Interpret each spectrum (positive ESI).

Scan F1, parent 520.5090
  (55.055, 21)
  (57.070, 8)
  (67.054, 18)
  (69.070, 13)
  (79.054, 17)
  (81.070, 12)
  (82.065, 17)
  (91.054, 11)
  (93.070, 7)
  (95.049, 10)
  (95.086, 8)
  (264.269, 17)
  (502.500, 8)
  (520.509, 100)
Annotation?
[M+H-H2O]+ of Cer 18:1;O2/16:0, C34H67NO3 (rule-based lipid annotation). Double-bond positions are not determined. Elutes at 22.4 min. Collision energy 53.
Peaks: 55.055 C4H7+; 57.070 C4H9+; 67.054 C5H7+; 69.070 C5H9+; 79.054 C6H7+; 81.070 C6H9+; 82.065 C5H8N+; 91.054 C7H7+; 93.070 C7H9+; 95.049 C6H7O+; 95.086 C7H11+; 264.269 C18H34N+; 502.500 C34H64NO+ loss of H2O; 520.509 precursor

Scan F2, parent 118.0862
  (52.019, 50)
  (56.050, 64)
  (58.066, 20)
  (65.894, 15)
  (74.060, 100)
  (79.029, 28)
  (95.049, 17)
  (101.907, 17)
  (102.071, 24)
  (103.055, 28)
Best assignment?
The ion is C5H12NO2+. Elutes at 22.3 min. Collision energy 53.
Peaks: 52.019 C3H2N+ loss of C2H10O2; 56.050 C3H6N+ loss of C2H6O2; 58.066 C3H8N+ loss of C2H4O2; 74.060 C3H8NO+ loss of C2H4O

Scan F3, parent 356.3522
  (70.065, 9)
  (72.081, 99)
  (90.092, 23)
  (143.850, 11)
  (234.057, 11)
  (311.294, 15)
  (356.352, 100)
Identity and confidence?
C22H46NO2+; most likely C22H45NO2 as [M+H]+. No structure assigned. Likely class: Fatty Acyls. Elutes at 22.4 min. Collision energy 53.
Peaks: 70.065 C4H8N+; 72.081 C4H10N+; 90.092 C4H12NO+; 311.294 C20H39O2+ loss of C2H7N; 356.352 precursor
Possible structures for C22H45NO2 [M+H]+ (probability): 2-(dimethylamino)ethyl octadecanoate, CCCCCCCCCCCCCCCCCC(=O)OCCN(C)C (28%); 1-(dimethylamino)ethyl octadecanoate, CCCCCCCCCCCCCCCCCC(=O)OC(C)N(C)C (4%); none of these (68%)

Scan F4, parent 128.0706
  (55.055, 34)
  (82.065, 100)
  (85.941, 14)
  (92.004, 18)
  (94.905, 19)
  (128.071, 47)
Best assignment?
The ion is C6H10NO2+. Elutes at 22.4 min. Collision energy 53.
Peaks: 55.055 C4H7+ loss of C2H3NO2; 82.065 C5H8N+ loss of CH2O2; 128.071 precursor
Possible structures for C6H9NO2 [M+H]+ (probability): 2,3,4,5-tetrahydropyridine-2-carboxylic acid, O=C(O)C1CCCC=N1 (13%); 4-Methylene-proline, C=C1CNC(C(=O)O)C1 (9%); 4-methyl-2-pyrroline-5-carboxylic acid, CC1C=CNC1C(=O)O (7%); Baikiain, O=C(O)C1CC=CCN1 (3%); none of these (68%)

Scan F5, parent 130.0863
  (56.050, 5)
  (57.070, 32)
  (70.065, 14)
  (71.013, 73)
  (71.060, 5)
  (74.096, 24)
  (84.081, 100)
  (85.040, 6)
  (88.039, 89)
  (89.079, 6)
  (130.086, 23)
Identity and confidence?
C6H12NO2+; most likely C6H11NO2 as [M+H]+. No structure assigned. Likely class: Carboxylic acids and derivatives. Elutes at 22.4 min. Collision energy 53.
Peaks: 56.050 C3H6N+ loss of C3H6O2; 57.070 C4H9+ loss of C2H3NO2; 70.065 C4H8N+ loss of C2H4O2; 71.013 C3H3O2+ loss of C3H9N; 74.096 C4H12N+ loss of C2O2; 84.081 C5H10N+ loss of CH2O2; 88.039 C3H6NO2+ loss of C3H6; 130.086 precursor
Possible structures for C6H11NO2 [M+H]+ (probability): Pipecolic acid, O=C(O)C1CCCCN1 (34%); 2-iminohexanoic acid, CCCCC(=N)C(=O)O (4%); none of these (62%)

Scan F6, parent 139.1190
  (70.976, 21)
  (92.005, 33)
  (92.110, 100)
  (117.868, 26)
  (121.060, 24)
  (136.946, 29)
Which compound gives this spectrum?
No confident match or formula. Elutes at 22.4 min. Collision energy 53.

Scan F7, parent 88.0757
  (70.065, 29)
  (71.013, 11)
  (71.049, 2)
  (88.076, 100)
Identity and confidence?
C4H10NO+; most likely C4H9NO as [M+H]+. No structure assigned. Elutes at 22.4 min. Collision energy 53.
Peaks: 70.065 C4H8N+ loss of H2O; 71.049 C4H7O+ loss of NH3; 88.076 precursor
Possible structures for C4H9NO [M+H]+ (probability): 2-(1-Aziridinyl)ethanol, OCCN1CC1 (32%); pyrrolidin-3-ol, OC1CCNC1 (6%); 3-aminobutan-2-one, CC(=O)C(C)N (5%); none of these (57%)

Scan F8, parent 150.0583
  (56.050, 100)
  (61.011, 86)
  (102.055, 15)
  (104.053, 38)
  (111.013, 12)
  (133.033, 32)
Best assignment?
Level 2: Methionine | C5H11NO2S | [M+H]+ | CSCCC(N)C(=O)O. Class: Organic acids and derivatives > Carboxylic acids and derivatives. Elutes at 22.3 min. Collision energy 53.
Peaks: 56.050 C3H6N+ loss of C2H6O2S; 61.011 C2H5S+ loss of C3H7NO2; 102.055 C4H8NO2+ loss of CH4S; 104.053 C4H10NS+ loss of CH2O2; 133.033 C5H9O2S+ loss of NH3

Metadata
Source: Mus musculus
Acquired on: Thermo Q Exactive Orbitrap
Dose: 3 µg per mouse
Treatment: intracerebroventricular leptin
Time: 4 h after injection
Material: duodenum intestinal content
Sample: sample source: Intestinal content; treatment group: Leptin
Title: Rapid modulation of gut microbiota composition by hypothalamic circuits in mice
